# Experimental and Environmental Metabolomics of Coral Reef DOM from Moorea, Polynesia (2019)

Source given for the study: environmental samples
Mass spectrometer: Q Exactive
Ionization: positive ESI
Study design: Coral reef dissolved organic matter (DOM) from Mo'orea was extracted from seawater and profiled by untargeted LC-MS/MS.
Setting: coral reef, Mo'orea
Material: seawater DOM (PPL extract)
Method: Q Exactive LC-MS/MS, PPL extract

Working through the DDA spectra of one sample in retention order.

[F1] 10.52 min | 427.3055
strong (>30%): 89.0598 121.0648 [C8H9O+] 133.0860 165.0911 [C10H13O2+] 315.1805 [C16H27O6+]
medium (5-30%): 93.0699 [C7H9+] 147.0805 [C10H11O+] 177.1122 209.1173 [C12H17O3+] 233.1902 [C16H25O+] 277.2164 [C18H29O2+]
weak (<5%): 87.0441 [C4H7O2+] 91.0543 95.0492 95.0858 107.0855 119.0490 119.0856 135.0803 135.1168 139.0753 149.0963 159.1170 163.1119 177.1275 227.1276 [C12H19O4+] 271.1543 [C14H23O5+] 427.3080 [precursor]
What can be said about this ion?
The ion is C24H43O6+.

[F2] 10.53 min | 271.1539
strong (>30%): 89.0598 [C4H9O2+] 121.0649 [C8H9O+]
medium (5-30%): 91.0543 [C7H7+] 93.0700 [C7H9+] 95.0492 [C6H7O+] 133.0860 [C6H13O3+] 147.0806 [C10H11O+] 165.0912 [C10H13O2+]
weak (<5%): 81.0701 83.0858 95.0856 97.1012 103.0543 109.1013 119.0491 119.0856 123.1168 139.0755 169.1015 177.1129 183.1170 197.1331 209.1171 211.1485 215.1079 225.1643 239.1443 253.1587
Which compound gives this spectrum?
The ion is C14H23O5+. Possibly formed in the source.

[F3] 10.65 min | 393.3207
strong (>30%): 85.1013 [C6H13+] 89.0598
medium (5-30%): 83.0857 [C6H11+] 87.0442 [C4H7O2+] 99.1169 [C7H15+] 131.1068 [C7H15O2+] 133.0860 141.1639 [C10H21+] 229.2164 [C14H29O2+]
weak (<5%): 81.0701 85.0650 87.0806 97.1013 103.0754 107.0704 117.0911 [C6H13O2+] 129.0910 131.0700 135.1017 147.1017 151.0966 175.1331 177.1123 185.1900 [C12H25O+] 191.1283 273.2426 287.2584
Identity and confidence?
C21H45O6+; most likely C21H44O6 as [M+H]+. No structure assigned.

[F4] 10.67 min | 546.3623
strong (>30%): 87.0442 [C4H7O2+] 89.0598 [C4H9O2+] 103.0390 [C4H7O3+] 117.0547 [C5H9O3+] 121.0648 [C8H9O+]
medium (5-30%): 131.0703 [C6H11O3+] 133.0860 [C6H13O3+] 135.0805 [C9H11O+] 147.0654 [C6H11O4+] 147.0806 [C10H11O+] 161.0811 [C7H13O4+] 165.0911 [C10H13O2+] 175.0968 [C8H15O4+] 177.1124 [C8H17O4+] 209.1172 [C12H17O3+] 219.1744 [C15H23O+] 233.1900 [C16H25O+] 247.2057 [C17H27O+] 263.2006 [C17H27O2+] 265.1519 277.2165 [C18H29O2+] 285.1699 [C15H25O5+] 291.2319 [C19H31O2+] 417.2126 [C20H33O9+] 529.3810 546.3646 [precursor]
weak (<5%): 93.0699 [C7H9+] 149.0962 [C10H13O+]
Best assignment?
C28H52NO9+; most likely C28H48O9 as [M+NH4]+. No structure assigned.

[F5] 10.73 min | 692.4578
strong (>30%): 117.0547 [C5H9O3+]
medium (5-30%): 87.0442 [C4H7O2+] 89.0598 [C4H9O2+] 121.0648 [C8H9O+] 147.0805 [C10H11O+] 161.0810 [C7H13O4+] 233.1902 [C16H25O+] 277.2165 [C18H29O2+] 692.4590 [precursor]
weak (<5%): 131.0704 133.0860 [C6H13O3+] 135.0806 149.0963 163.1120 165.0913 [C10H13O2+] 167.1067 175.0967 177.1277 191.1067 209.1172 249.1332 259.2057 321.2431
Identity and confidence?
C35H66NO12+; most likely C35H62O12 as [M+NH4]+. No structure assigned.
Possible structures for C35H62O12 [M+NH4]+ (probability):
  COC(=O)COCCOCCOCCOCCOCCOCCOCCOCCOCCOc1ccc(C(C)(C)CC(C)(C)C)cc1 (in silico), p=20%
  CCCCCCCCc1ccc(OCCOCCOCCOCCOCCOCCOCCOCCOCCOCC(=O)OC)cc1, p=6%
  not listed, p=74%

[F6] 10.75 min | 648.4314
strong (>30%): 117.0546 [C5H9O3+]
medium (5-30%): 87.0442 [C4H7O2+] 89.0598 [C4H9O2+] 121.0648 [C8H9O+] 147.0805 [C10H11O+] 161.0809 [C7H13O4+] 165.0911 [C10H13O2+] 233.1902 [C16H25O+] 277.2164 [C18H29O2+] 648.4321 [precursor]
weak (<5%): 131.0704 133.0859 135.0804 149.0961 163.1119 167.1067 175.0966 177.1276 191.1066 209.1172 211.1330 235.1331 249.1335 259.2057 321.2428
What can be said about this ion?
C33H62NO11+; most likely C33H58O11 as [M+NH4]+. No structure assigned.
Possible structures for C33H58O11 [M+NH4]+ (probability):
  COC(=O)COCCOCCOCCOCCOCCOCCOCCOCCOc1ccc(C(C)(C)CC(C)(C)C)cc1 (in silico), p=19%
  CCCCCCCCc1ccc(OCCOCCOCCOCCOCCOCCOCCOCCOCC(=O)OC)cc1, p=4%
  not listed, p=77%

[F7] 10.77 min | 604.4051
strong (>30%): 117.0546 [C5H9O3+]
medium (5-30%): 87.0442 [C4H7O2+] 121.0648 [C8H9O+] 147.0805 [C10H11O+] 161.0809 [C7H13O4+] 165.0911 [C10H13O2+] 233.1902 [C16H25O+] 277.2164 [C18H29O2+] 604.4056 [precursor]
weak (<5%): 89.0598 [C4H9O2+] 131.0704 133.0859 135.0806 149.0962 163.1118 167.1066 175.0971 191.1065 205.1073 209.1173 235.1337 249.1329 259.2058 321.2426 475.2549 587.3791
Best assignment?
C31H58NO10+; most likely C31H54O10 as [M+NH4]+. No structure assigned.
Possible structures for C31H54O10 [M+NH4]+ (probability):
  COC(=O)COCCOCCOCCOCCOCCOCCOCCOc1ccc(C(C)(C)CC(C)(C)C)cc1 (in silico), p=17%
  CCCCCCCCc1ccc(OCCOCCOCCOCCOCCOCCOCCOCC(=O)OC)cc1, p=10%
  not listed, p=73%

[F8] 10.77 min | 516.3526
strong (>30%): 117.0544 [C5H9O3+]
medium (5-30%): 87.0440 [C4H7O2+] 121.0645 [C8H9O+] 147.0802 [C10H11O+] 161.0807 [C7H13O4+] 165.0908 [C10H13O2+] 233.1897 [C16H25O+] 277.2159 [C18H29O2+] 516.3524 [precursor]
weak (<5%): 89.0596 93.0698 131.0701 133.0857 135.0802 149.0959 209.1169 241.1432 321.2420 387.2009
Identity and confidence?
C27H50NO8+; most likely C27H46O8 as [M+NH4]+. No structure assigned.
Possible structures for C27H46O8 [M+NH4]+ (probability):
  COC(=O)COCCOCCOCCOCCOCCOc1ccc(C(C)(C)CC(C)(C)C)cc1 (in silico), p=23%
  not listed, p=77%

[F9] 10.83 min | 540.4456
strong (>30%): 85.0762 85.1013 [C6H13+] 89.0598 229.2165 [C14H29O2+]
medium (5-30%): 83.0856 [C6H11+] 86.0794 87.0441 [C4H7O2+] 87.0917 117.0911 [C6H13O2+] 131.1069 [C7H15O2+] 133.0861 141.1639 [C10H21+] 185.1907 [C12H25O+] 273.2428 [C16H33O3+] 287.2576 [C17H35O3+] 495.3911 [C26H55O8+] 540.4467 [precursor]
weak (<5%): 97.1013 99.1169 [C7H15+] 103.0755 147.1018 [C7H15O3+] 161.1177 175.1329 177.1122 191.1280 209.1386 227.2003 [C14H27O2+] 249.1705
Annotation?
C28H62NO8+; most likely C28H58O8 as [M+NH4]+. No structure assigned.

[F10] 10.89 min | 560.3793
strong (>30%): 117.0547 [C5H9O3+]
medium (5-30%): 87.0442 [C4H7O2+] 89.0598 [C4H9O2+] 121.0648 [C8H9O+] 147.0805 [C10H11O+] 161.0810 [C7H13O4+] 165.0911 [C10H13O2+] 233.1902 [C16H25O+] 277.2164 [C18H29O2+] 560.3849 [precursor]
weak (<5%): 131.0704 133.0860 135.0804 149.0961 163.1118 175.0966 191.1066 209.1173 247.2060 249.1334 321.2427 431.2281
Annotation?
C29H54NO9+; most likely C29H50O9 as [M+NH4]+. No structure assigned. Likely class: Benzene and substituted derivatives.
Possible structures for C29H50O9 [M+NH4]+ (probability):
  COC(=O)COCCOCCOCCOCCOCCOCCOc1ccc(C(C)(C)CC(C)(C)C)cc1 (in silico), p=22%
  CCCCCCCCc1ccc(OCCOCCOCCOCCOCCOCCOCC(=O)OC)cc1, p=4%
  not listed, p=74%

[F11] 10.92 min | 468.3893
strong (>30%): 85.1013 [C6H13+] 89.0598 133.0860
medium (5-30%): 83.0857 [C6H11+] 87.0441 [C4H7O2+] 99.1169 [C7H15+] 117.0911 [C6H13O2+] 131.1067 [C7H15O2+] 141.1638 [C10H21+] 177.1122 195.1228 [C8H19O5+] 199.2057 [C13H27O+] 229.2164 [C14H29O2+] 253.1648 [C11H25O6+] 257.2477 [C16H33O2+] 283.1753 [C12H27O7+] 451.3634 [C24H51O7+]
weak (<5%): 87.0805 97.1013 103.0753 [C5H11O2+] 107.0703 131.0704 147.1016 [C7H15O3+] 151.0966 185.1900 235.1543 243.2319 273.2423
Annotation?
C24H54NO7+; most likely C24H50O7 as [M+NH4]+. No structure assigned. Likely class: Organooxygen compounds.
Possible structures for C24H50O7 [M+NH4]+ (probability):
  CCCCCCCCCCOCC(C)OCC(C)OCCOCCOCCOCCO (in silico), p=15%
  not listed, p=85%

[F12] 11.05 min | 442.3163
strong (>30%): 117.0547 [C5H9O3+]
medium (5-30%): 85.1013 [C6H13+] 87.0442 [C4H7O2+] 121.0648 [C8H9O+] 165.0912 [C10H13O2+] 291.2321 [C19H31O2+] 299.1492 [C15H23O6+]
weak (<5%): 93.0699 133.0650 135.0805 147.0806 149.0961 153.0910 159.0806 161.0809 161.0960 177.0907 209.1172 221.1173 [C13H17O3+] 247.2057 [C17H27O+] 317.1596 442.3161 [precursor]
What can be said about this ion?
C24H44NO6+; most likely C24H40O6 as [M+NH4]+. No structure assigned. Likely class: Phenol ethers.
Possible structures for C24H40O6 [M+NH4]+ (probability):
  CCCCCCCCCc1ccc(OCCOCCOCCOCC(=O)OC)cc1, p=43%
  CCCCCCC(C)(C)c1ccc(OCCOCCOCCOCC(=O)OC)cc1 (in silico), p=4%
  not listed, p=53%

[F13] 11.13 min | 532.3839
strong (>30%): 87.0442 [C4H7O2+] 89.0598 121.0648 [C8H9O+] 133.0860 165.0913 [C10H13O2+] 233.1903 [C16H25O+] 247.2059 [C17H27O+] 275.2006 [C18H27O2+] 277.2169 [C18H29O2+] 319.2271 532.3874 [precursor]
medium (5-30%): 109.1013 [C8H13+] 121.1008 [C9H13+] 131.0706 [C6H11O3+] 135.0804 [C9H11O+] 145.0649 [C10H9O+] 147.0806 [C10H11O+] 149.0965 [C10H13O+] 161.0965 [C11H13O+] 163.0756 [C10H11O2+] 177.1121 179.1070 [C11H15O2+] 189.0910 [C12H13O2+] 209.1174 [C12H17O3+] 363.2534 403.2334 [C20H35O8+] 468.3318 [C26H46NO6+] 515.3591 [C28H51O8+]
Which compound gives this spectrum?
The ion is C28H54NO8+. Likely class: Benzene and substituted derivatives.

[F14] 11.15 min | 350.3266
strong (>30%): 89.0598
medium (5-30%): 85.1013 [C6H13+] 87.0442 [C4H7O2+] 131.1067 [C7H15O2+] 147.1016 [C7H15O3+] 151.0966 [C6H15O4+] 257.2476 [C16H33O2+] 333.3001 [C19H41O4+]
weak (<5%): 83.0857 87.0806 97.1013 [C7H13+] 99.1169 103.0753 107.0703 111.1169 133.0860 165.1122 315.2896
Annotation?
C19H44NO4+; most likely C19H40O4 as [M+NH4]+. No structure assigned.
Possible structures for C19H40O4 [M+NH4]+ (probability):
  2-[2-(2-tridecoxyethoxy)ethoxy]ethanol, CCCCCCCCCCCCCOCCOCCOCCO, p=46%
  2-[2-[2-(11-methyldodecoxy)ethoxy]ethoxy]ethanol, CC(C)CCCCCCCCCCOCCOCCOCCO, p=5%
  CCCCCCCCCCCCOCCCOCCOCCO (in silico), p=3%
  not listed, p=46%

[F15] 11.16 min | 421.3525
strong (>30%): 85.1014 [C6H13+] 89.0598
medium (5-30%): 81.0701 [C6H9+] 83.0857 [C6H11+] 87.0443 [C4H7O2+] 87.0806 [C5H11O+] 95.0856 [C7H11+] 97.1012 [C7H13+] 99.1169 [C7H15+] 103.0754 [C5H11O2+] 109.1013 [C8H13+] 111.1169 [C8H15+] 121.1014 [C9H13+] 131.1070 [C7H15O2+] 133.0860 151.0966 [C6H15O4+] 239.1488 [C10H23O6+] 403.3092
weak (<5%): 93.0700 [C7H9+] 107.0854 [C8H11+] 113.1326 [C8H17+] 117.0910 [C6H13O2+] 119.0856 133.1007 [C10H13+] 143.1065 [C8H15O2+] 149.0234 169.1954 [C12H25+] 179.1068 [C11H15O2+]
Annotation?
C23H49O6+; most likely C23H48O6 as [M+H]+. No structure assigned. Likely class: Organooxygen compounds.
Possible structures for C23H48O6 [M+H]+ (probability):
  2-[2-[2-[2-(2-tridecoxyethoxy)ethoxy]ethoxy]ethoxy]ethanol, CCCCCCCCCCCCCOCCOCCOCCOCCOCCO, p=30%
  CCCCCCC(C)CCCCCOCCOCCOCCOCCOCCO (in silico), p=3%
  not listed, p=67%

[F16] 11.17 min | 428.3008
strong (>30%): 117.0547 [C5H9O3+]
medium (5-30%): 87.0442 [C4H7O2+] 99.0805 [C6H11O+] 107.0856 [C8H11+] 121.0649 [C8H9O+] 133.1012 [C10H13+] 165.0912 [C10H13O2+] 243.1957 [C14H27O3+] 277.2166 [C18H29O2+] 299.1492 [C15H23O6+]
weak (<5%): 81.0701 [C6H9+] 93.0700 109.1012 127.1118 133.0649 135.0804 135.1168 147.0806 149.0961 151.1119 [C10H15O+] 153.0911 161.0810 161.0962 221.1172 [C13H17O3+] 233.1902 [C16H25O+] 271.1908 317.1603 428.3006 [precursor]
Annotation?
The ion is C23H42NO6+. Likely class: Benzene and substituted derivatives.

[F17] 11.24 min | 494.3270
strong (>30%): 82.0653 [C5H8N+] 145.1013 [C11H13+] 149.0963 [C10H13O+] 187.1483 [C14H19+] 245.1538 [C16H21O2+]
medium (5-30%): 84.0810 [C5H10N+] 93.0700 [C7H9+] 107.0857 [C8H11+] 119.0855 [C9H11+] 121.1014 [C9H13+] 123.0805 [C8H11O+] 133.1013 [C10H13+] 135.0804 [C9H11O+] 139.0755 [C8H11O2+] 149.0599 [C9H9O2+] 157.1014 [C12H13+] 159.1169 [C12H15+] 175.1119 [C12H15O+] 203.1431 [C14H19O+] 204.1753 [C14H22N+] 213.1279 [C15H17O+] 217.1588 [C15H21O+] 227.1437 [C16H19O+] 231.1385 [C15H19O2+] 232.1697 [C15H22NO+] 336.1960 [C22H26NO2+] 458.3063 [C31H40NO2+] 476.3153 [C31H42NO3+]
Identity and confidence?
Ion formula probably C31H44NO4+.

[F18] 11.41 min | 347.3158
strong (>30%): 85.1014 [C6H13+] 103.0754 [C5H11O2+]
medium (5-30%): 81.0703 [C6H9+] 83.0859 [C6H11+] 87.0806 [C5H11O+] 89.0598 95.0856 [C7H11+] 97.1012 [C7H13+] 99.1166 [C7H15+] 109.1011 [C8H13+] 111.1168 [C8H15+] 113.1320 [C8H17+] 121.1011 [C9H13+] 133.1011 [C10H13+] 151.0967 [C6H15O4+] 173.1325 271.2632 [C17H35O2+] 297.2585
weak (<5%): 93.0699 [C7H9+] 107.0857 119.0852 [C9H11+] 133.0856 135.1170 145.1012 147.1163 [C11H15+] 149.1325 159.1171 189.0734
Best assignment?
C20H43O4+; most likely C20H42O4 as [M+H]+. No structure assigned.

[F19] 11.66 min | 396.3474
strong (>30%): 86.0602 [C4H8NO+] 132.1020 [C6H14NO2+] 306.2795 396.3475 [precursor]
medium (5-30%): 88.0759 95.0854 [C7H11+] 308.2951
weak (<5%): 81.0700 [C6H9+] 83.0857 [C6H11+] 85.1016 89.0598 93.0700 [C7H9+] 97.1013 [C7H13+] 107.0858 [C8H11+] 109.1013 [C8H13+] 121.1011 [C9H13+] 123.1169 [C9H15+] 135.1172 [C10H15+] 149.1328 [C11H17+] 182.9161 210.9071 229.1222 333.1354 349.0077 350.3034 351.2721 381.1171 385.0340
What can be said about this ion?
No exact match. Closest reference: FA 18:1 amide of gamma-aminobutyric acid ([M+H]+ 368.3159), shifted by +28.0313 (+C2H4). That gives C24H45NO3 ([M+H]+). The link is tentative.

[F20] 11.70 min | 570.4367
strong (>30%): 87.0441 [C4H7O2+] 89.0599 121.0650 [C8H9O+] 171.1381 [C10H19O2+] 271.1540 [C14H23O5+] 570.4374 [precursor]
medium (5-30%): 103.0391 [C4H7O3+] 109.1013 [C8H13+] 111.1170 [C8H15+] 129.1274 [C8H17O+] 131.0706 [C6H11O3+] 133.0863 135.0805 [C9H11O+] 145.0649 [C10H9O+] 147.0805 [C10H11O+] 161.0963 [C11H13O+] 163.0761 [C10H11O2+] 165.0914 [C10H13O2+] 179.1070 [C11H15O2+] 207.1016 [C12H15O3+] 215.1631 233.1900 [C16H25O+] 277.2162 [C18H29O2+] 319.2260 329.1594 [C16H25O7+] 371.2303 383.2799 [C22H39O5+] 441.2865 [C24H41O7+]
What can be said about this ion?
Ion formula probably C32H60NO7+.

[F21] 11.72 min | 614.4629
strong (>30%): 87.0442 [C4H7O2+] 103.0391 [C4H7O3+] 614.4630 [precursor]
medium (5-30%): 89.0599 121.0649 [C8H9O+] 131.0704 [C6H11O3+] 133.0861 135.0805 [C9H11O+] 147.0660 [C6H11O4+] 147.0807 [C10H11O+] 165.0913 [C10H13O2+] 179.1066 [C11H15O2+] 209.1173 [C12H17O3+] 221.1175 [C13H17O3+] 233.1900 [C16H25O+] 235.1176 [C10H19O6+] 241.1436 [C13H21O4+] 277.2167 [C18H29O2+] 373.1860 [C18H29O8+]
weak (<5%): 149.0963 [C10H13O+] 161.0961 163.0971 175.0975 [C8H15O4+] 177.0912 191.0916 259.1914 309.1705 485.3141
Which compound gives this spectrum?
C34H64NO8+; most likely C34H60O8 as [M+NH4]+. No structure assigned.

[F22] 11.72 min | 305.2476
strong (>30%): 191.1430 [C13H19O+] 305.2477 [precursor]
medium (5-30%): 81.0700 [C6H9+] 95.0856 [C7H11+] 123.1170 [C9H15+] 165.1274 [C11H17O+] 287.2369 [C20H31O+]
weak (<5%): 85.1014 [C6H13+] 89.0597 105.0700 [C8H9+] 107.0855 [C8H11+] 109.0647 [C7H9O+] 109.1012 [C8H13+] 121.1009 [C9H13+] 123.0803 [C8H11O+] 129.0179 133.1008 [C10H13+] 135.0806 [C9H11O+] 137.0969 [C9H13O+] 137.1331 [C10H17+] 145.1019 [C11H13+] 147.1169 [C11H15+] 159.1169 [C12H15+] 163.1119 [C11H15O+] 177.1276 [C12H17O+] 217.1592 [C15H21O+] 231.1740 [C16H23O+] 269.2254
Which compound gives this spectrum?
C20H33O2+; most likely C20H32O2 as [M+H]+. No structure assigned.
